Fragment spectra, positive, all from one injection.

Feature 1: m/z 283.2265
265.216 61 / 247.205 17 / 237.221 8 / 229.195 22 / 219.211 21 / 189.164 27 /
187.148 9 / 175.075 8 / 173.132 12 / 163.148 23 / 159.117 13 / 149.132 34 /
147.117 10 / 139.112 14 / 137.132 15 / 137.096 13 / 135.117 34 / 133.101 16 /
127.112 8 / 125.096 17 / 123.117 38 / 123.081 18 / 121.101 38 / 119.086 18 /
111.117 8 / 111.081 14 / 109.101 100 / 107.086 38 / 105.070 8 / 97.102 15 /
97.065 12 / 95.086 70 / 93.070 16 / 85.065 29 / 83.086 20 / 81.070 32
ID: Fragment formulas: 265.216 C17H29O2+, 109.101 C8H13+, 95.086 C7H11+. Level 3: related to FA 18:2;O, with -CH2 (-14.0157 Da). So [M+H]+ of C17H30O3. The link is tentative. RT 10.1 min.

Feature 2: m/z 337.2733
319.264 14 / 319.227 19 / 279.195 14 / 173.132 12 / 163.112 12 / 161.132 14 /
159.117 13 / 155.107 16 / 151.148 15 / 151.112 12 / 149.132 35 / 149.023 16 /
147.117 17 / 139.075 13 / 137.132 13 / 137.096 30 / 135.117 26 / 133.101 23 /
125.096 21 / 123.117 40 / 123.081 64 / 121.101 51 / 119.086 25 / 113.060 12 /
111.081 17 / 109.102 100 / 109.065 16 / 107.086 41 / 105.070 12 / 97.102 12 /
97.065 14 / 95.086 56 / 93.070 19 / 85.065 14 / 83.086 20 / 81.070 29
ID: Assigned ions: 149.132 C11H17+, 123.117 C9H15+, 109.102 C8H13+, 107.086 C8H11+, 95.086 C7H11+, 81.070 C6H9+. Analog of FA 20:3; mass difference +30.0106, +CH2O. So [M+H]+ of C21H36O3. The formula is firmer than the structure. RT 10.1 min.

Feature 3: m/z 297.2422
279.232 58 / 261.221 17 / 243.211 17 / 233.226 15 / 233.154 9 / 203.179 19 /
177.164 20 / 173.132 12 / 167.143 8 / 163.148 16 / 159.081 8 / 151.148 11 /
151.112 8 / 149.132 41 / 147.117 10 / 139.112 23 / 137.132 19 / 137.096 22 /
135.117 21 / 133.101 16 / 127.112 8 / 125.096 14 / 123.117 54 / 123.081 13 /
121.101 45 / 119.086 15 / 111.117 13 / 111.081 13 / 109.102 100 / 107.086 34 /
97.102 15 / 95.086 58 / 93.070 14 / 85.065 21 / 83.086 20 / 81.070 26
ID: Fragment formulas: 279.232 C18H31O2+, 123.117 C9H15+, 109.102 C8H13+, 95.086 C7H11+. Composition C18H33O3+; not identified further. RT 10.3 min.

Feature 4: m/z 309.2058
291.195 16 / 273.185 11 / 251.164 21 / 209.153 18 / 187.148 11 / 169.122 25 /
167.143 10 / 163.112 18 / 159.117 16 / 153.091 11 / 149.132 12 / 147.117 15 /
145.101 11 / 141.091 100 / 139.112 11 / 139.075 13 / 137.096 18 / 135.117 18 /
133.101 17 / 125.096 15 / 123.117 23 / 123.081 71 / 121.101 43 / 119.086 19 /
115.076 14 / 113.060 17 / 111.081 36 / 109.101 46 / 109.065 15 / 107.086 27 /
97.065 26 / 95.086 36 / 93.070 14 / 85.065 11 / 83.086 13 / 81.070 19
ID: Peaks explained: 141.091 C8H13O2+, 111.081 C7H11O+, 109.101 C8H13+, 107.086 C8H11+, 97.065 C6H9O+, 95.086 C7H11+. Composition C18H29O4+; not identified further. RT 9.7 min.

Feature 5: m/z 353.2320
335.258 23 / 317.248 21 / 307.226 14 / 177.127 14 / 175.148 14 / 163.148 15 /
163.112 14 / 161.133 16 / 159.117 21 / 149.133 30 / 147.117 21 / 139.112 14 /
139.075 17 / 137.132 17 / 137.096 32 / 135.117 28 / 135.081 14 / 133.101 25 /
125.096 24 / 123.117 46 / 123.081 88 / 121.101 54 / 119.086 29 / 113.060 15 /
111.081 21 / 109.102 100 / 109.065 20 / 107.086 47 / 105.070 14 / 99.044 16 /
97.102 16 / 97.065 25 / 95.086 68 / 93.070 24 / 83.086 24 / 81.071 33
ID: Fragments: 149.133 C11H17+, 123.117 C9H15+, 109.102 C8H13+, 107.086 C8H11+, 95.086 C7H11+, 81.071 C6H9+. Composition C20H33O5+; not identified further. RT 10.0 min.

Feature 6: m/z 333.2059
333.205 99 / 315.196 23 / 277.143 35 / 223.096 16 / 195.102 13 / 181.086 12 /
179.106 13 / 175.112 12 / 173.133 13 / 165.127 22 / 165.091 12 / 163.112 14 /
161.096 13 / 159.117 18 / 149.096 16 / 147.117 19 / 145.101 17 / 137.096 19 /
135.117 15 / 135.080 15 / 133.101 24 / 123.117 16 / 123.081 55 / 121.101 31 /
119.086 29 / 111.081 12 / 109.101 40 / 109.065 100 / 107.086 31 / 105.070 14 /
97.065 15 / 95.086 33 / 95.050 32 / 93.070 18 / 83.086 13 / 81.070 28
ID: Assigned ions: 277.143 C16H21O4+, 109.101 C8H13+, 109.065 C7H9O+, 107.086 C8H11+, 95.086 C7H11+, 95.050 C6H7O+. Composition C20H29O4+; not identified further. RT 10.0 min.

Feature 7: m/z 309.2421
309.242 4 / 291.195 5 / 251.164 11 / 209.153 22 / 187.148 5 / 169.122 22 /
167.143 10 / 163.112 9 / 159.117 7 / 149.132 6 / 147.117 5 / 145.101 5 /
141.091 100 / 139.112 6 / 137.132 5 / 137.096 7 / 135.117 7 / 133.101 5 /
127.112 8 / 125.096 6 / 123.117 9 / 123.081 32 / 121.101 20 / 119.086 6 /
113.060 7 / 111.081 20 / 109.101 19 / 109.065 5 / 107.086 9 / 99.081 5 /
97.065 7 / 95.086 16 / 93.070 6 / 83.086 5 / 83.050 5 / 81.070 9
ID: Fragment formulas: 209.153 C13H21O2+, 169.122 C10H17O2+, 141.091 C8H13O2+, 111.081 C7H11O+, 109.101 C8H13+, 95.086 C7H11+. Composition C19H33O3+; not identified further. RT 9.8 min.

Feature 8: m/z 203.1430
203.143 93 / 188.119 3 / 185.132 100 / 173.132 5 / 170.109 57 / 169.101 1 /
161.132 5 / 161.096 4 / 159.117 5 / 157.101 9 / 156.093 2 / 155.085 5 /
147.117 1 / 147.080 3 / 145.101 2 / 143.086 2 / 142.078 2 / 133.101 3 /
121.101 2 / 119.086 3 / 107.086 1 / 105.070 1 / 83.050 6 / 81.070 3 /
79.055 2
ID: Fragments: 185.132 C14H17+, 173.132 C13H17+, 159.117 C12H15+, 157.101 C12H13+, 155.085 C12H11+, 83.050 C5H7O+. Composition C14H19O+; not identified further. RT 10.0 min.

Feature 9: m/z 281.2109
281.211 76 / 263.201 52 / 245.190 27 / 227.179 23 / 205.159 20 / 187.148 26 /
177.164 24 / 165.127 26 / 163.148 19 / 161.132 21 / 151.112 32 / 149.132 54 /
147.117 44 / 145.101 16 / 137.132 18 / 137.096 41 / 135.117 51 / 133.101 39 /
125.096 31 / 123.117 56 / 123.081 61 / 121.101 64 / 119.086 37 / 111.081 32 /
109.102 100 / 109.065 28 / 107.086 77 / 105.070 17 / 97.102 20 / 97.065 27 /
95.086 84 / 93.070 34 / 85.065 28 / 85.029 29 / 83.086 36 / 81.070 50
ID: Main product ions: 109.102 C8H13+, 95.086 C7H11+. Composition C17H29O3+; not identified further. RT 9.7 min.

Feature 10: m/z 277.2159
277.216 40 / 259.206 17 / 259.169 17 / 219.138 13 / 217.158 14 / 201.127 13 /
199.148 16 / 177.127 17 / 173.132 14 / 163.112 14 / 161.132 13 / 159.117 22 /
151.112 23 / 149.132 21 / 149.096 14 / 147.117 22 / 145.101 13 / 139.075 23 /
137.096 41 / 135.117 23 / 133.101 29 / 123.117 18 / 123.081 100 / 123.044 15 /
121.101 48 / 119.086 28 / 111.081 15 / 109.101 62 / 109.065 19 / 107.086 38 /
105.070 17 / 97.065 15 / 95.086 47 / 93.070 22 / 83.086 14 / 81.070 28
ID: Fragments: 109.101 C8H13+, 107.086 C8H11+, 95.086 C7H11+. Composition C18H29O2+; not identified further. RT 9.9 min.

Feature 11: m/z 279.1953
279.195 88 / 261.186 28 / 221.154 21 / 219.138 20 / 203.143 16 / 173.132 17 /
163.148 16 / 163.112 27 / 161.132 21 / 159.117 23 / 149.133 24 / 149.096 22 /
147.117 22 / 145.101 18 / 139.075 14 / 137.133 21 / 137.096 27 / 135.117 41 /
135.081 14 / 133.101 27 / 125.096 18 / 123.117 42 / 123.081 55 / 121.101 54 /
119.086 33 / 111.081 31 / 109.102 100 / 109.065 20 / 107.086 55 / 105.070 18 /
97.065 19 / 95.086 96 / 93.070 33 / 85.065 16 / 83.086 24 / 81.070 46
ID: Assigned ions: 109.102 C8H13+, 107.086 C8H11+, 95.086 C7H11+. Composition C17H27O3+; not identified further. RT 9.7 min.

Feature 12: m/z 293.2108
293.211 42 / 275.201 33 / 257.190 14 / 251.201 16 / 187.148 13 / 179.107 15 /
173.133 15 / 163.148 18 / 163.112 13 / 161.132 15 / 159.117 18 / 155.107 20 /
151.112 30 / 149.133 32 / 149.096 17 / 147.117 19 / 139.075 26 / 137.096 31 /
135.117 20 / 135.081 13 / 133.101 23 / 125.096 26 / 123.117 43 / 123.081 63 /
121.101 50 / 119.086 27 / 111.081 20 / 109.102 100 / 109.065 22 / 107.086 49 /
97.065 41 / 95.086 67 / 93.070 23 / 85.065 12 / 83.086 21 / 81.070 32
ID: Assigned ions: 275.201 C18H27O2+, 123.117 C9H15+, 109.102 C8H13+, 107.086 C8H11+, 97.065 C6H9O+, 95.086 C7H11+. Composition C18H29O3+; not identified further. RT 9.8 min.

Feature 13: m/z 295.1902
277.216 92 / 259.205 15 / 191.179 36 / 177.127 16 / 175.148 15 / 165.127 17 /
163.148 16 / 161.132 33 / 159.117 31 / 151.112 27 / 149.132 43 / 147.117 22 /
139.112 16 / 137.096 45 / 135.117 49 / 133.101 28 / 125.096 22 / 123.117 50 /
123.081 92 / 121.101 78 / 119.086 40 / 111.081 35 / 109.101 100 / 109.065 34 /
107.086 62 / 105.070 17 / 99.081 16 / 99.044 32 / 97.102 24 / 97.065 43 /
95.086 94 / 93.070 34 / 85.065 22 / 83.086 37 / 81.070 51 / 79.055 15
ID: Assigned ions: 135.117 C10H15+, 123.117 C9H15+, 109.101 C8H13+, 107.086 C8H11+, 95.086 C7H11+, 81.070 C6H9+. Composition C17H27O4+; not identified further. RT 9.9 min.

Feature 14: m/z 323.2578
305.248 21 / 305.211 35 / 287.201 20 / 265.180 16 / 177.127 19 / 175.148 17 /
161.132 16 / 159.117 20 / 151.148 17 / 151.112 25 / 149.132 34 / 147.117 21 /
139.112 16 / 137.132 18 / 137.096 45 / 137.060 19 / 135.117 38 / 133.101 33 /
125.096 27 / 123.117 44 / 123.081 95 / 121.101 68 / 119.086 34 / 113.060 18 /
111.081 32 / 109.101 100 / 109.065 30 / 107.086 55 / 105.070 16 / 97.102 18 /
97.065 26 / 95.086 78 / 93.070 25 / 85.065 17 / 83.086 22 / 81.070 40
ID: Fragment formulas: 123.117 C9H15+, 109.101 C8H13+, 107.086 C8H11+, 95.086 C7H11+. Composition C20H35O3+; not identified further. RT 9.8 min.

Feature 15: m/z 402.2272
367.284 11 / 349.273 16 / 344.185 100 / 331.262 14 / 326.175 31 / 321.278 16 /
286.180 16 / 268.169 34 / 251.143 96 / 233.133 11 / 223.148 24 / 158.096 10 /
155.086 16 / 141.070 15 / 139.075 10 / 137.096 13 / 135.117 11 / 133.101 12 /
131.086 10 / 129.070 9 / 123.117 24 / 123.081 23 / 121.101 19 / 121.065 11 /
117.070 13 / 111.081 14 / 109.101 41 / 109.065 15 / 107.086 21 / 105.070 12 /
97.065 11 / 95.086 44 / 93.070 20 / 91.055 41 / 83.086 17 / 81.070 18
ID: Main product ions: 344.185 C20H26NO4+, 251.143 C18H19O+, 109.101 C8H13+, 95.086 C7H11+. Composition C23H32NO5+; not identified further. RT 10.2 min.

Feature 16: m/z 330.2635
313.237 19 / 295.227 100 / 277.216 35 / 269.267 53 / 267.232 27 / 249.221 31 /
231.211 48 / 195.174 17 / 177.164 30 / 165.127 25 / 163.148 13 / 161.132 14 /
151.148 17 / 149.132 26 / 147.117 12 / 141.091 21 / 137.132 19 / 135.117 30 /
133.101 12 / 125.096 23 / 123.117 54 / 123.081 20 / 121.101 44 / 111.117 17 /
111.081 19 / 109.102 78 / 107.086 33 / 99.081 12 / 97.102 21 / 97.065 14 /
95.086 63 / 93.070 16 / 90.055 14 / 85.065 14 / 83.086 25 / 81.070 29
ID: Assigned ions: 295.227 C18H31O3+, 277.216 C18H29O2+, 231.211 C17H27+, 123.117 C9H15+, 109.102 C8H13+, 95.086 C7H11+. Composition C18H36NO4+; not identified further. RT 9.8 min.

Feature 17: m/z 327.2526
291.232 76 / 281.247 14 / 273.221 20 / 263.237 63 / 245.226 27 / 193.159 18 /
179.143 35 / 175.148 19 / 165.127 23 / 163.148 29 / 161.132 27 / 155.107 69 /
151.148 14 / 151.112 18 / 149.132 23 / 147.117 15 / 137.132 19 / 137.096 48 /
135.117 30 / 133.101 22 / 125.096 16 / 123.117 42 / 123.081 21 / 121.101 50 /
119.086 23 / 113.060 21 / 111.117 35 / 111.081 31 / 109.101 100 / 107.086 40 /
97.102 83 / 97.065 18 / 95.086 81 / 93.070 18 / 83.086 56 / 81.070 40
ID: Fragment formulas: 291.232 C19H31O2+, 109.101 C8H13+, 97.102 C7H13+, 95.086 C7H11+. Composition C19H35O4+; not identified further. RT 10.1 min.

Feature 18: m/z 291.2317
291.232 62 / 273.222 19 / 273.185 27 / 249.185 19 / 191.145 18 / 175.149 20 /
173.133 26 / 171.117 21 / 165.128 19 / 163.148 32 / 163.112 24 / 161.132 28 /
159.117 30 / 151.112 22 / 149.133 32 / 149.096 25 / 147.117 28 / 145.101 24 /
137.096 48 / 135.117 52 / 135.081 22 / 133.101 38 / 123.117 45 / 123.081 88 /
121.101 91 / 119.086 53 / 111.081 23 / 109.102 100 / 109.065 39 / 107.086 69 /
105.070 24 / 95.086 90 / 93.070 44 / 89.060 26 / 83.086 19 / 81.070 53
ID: Assigned ions: 109.102 C8H13+, 95.086 C7H11+. Composition C19H31O2+; not identified further. RT 10.1 min.

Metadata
Source given for the study: environmental samples
Mass spectrometer: Q Exactive
This injection: method: positive mode; extract: PPL solid-phase extraction; material: seawater dissolved organic matter
Dataset: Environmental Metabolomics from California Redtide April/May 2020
